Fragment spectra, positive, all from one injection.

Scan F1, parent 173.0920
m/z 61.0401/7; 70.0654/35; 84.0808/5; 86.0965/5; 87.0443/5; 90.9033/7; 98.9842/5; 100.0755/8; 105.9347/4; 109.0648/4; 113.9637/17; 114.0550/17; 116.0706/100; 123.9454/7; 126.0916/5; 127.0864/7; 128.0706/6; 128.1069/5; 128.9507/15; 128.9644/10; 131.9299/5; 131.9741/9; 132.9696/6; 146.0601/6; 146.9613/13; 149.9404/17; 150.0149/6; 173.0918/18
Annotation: C7H13N2O3+; most likely C7H12N2O3 as [M+H]+. No structure assigned. Estimated probability 0.94. Observed at 0.3 min.
Annotated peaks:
  70.0654 C4H8N+
  84.0808 C5H10N+ (C2H3NO3 lost)
  86.0965 C5H12N+ (C2HNO3 lost)
  87.0443 C4H7O2+ (C3H6N2O lost)
  100.0755 C5H10NO+ (C2H3NO2 lost)
  114.0550 C5H8NO2+ (C2H5NO lost)
  116.0706 C5H10NO2+ (C2H3NO lost)
  127.0864 C6H11N2O+ (CH2O2 lost)
  128.0706 C6H10NO2+ (CH3NO lost)
  173.0918 C7H13N2O3+ (precursor)
Candidates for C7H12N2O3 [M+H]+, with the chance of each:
  Glycyl-L-proline, NCC(=O)N1CCCC1C(=O)O (24%)
  none of these (76%)

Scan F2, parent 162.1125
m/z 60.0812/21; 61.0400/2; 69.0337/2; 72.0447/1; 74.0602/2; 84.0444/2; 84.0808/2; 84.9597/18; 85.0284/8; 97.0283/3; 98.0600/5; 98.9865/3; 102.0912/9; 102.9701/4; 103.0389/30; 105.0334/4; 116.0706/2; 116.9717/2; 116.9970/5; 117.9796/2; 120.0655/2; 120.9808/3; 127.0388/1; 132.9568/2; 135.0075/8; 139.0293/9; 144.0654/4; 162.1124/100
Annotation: The ion is C7H16NO3+. Likely class: Organonitrogen compounds. Estimated probability 1.00. Observed at 0.2 min.
Annotated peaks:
  60.0812 C3H10N+
  69.0337 C4H5O+ (C3H11NO2 lost)
  72.0447 C3H6NO+ (C4H10O2 lost)
  74.0602 C3H8NO+ (C4H8O2 lost)
  84.0444 C4H6NO+ (C3H10O2 lost)
  84.0808 C5H10N+ (C2H6O3 lost)
  85.0284 C4H5O2+ (C3H11NO lost)
  98.0600 C5H8NO+ (C2H8O2 lost)
  102.0912 C5H12NO+ (C2H4O2 lost)
  103.0389 C4H7O3+ (C3H9N lost)
  116.0706 C5H10NO2+ (C2H6O lost)
  120.0655 C4H10NO3+ (C3H6 lost)
  162.1124 C7H16NO3+ (precursor)

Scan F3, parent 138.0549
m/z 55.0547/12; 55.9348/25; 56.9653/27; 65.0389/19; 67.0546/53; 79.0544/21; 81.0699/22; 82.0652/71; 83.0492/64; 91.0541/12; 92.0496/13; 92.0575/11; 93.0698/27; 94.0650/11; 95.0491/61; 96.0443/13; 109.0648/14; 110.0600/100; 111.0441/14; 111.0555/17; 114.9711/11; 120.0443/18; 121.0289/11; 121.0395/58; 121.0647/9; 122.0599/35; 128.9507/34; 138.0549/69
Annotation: The ion is C7H8NO2+. Estimated probability 0.98. Observed at 0.1 min.
Annotated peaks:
  55.0547 C4H7+ (C3HNO2 lost)
  65.0389 C5H5+ (C2H3NO2 lost)
  67.0546 C5H7+ (C2HNO2 lost)
  79.0544 C6H7+ (CHNO2 lost)
  82.0652 C5H8N+ (C2O2 lost)
  83.0492 C5H7O+ (C2HNO lost)
  92.0496 C6H6N+ (CH2O2 lost)
  94.0650 C6H8N+ (CO2 lost)
  95.0491 C6H7O+ (HNCO lost)
  96.0443 C5H6NO+ (C2H2O lost)
  110.0600 C6H8NO+ (CO lost)
  111.0441 C6H7O2+ (HCN lost)
  120.0443 C7H6NO+ (H2O lost)
  121.0289 C7H5O2+ (NH3 lost)
  138.0549 C7H8NO2+ (precursor)

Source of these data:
Mass spectrometer: Q Exactive
Study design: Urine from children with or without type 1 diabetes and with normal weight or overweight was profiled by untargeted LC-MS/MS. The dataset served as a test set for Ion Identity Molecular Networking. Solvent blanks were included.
Run details: run type: blank; method: C18 RP-UHPLC, positive mode, Q Exactive
Study: IIN - Seed Urine Data
Tags: Urine, Diabetes, Human
Accession: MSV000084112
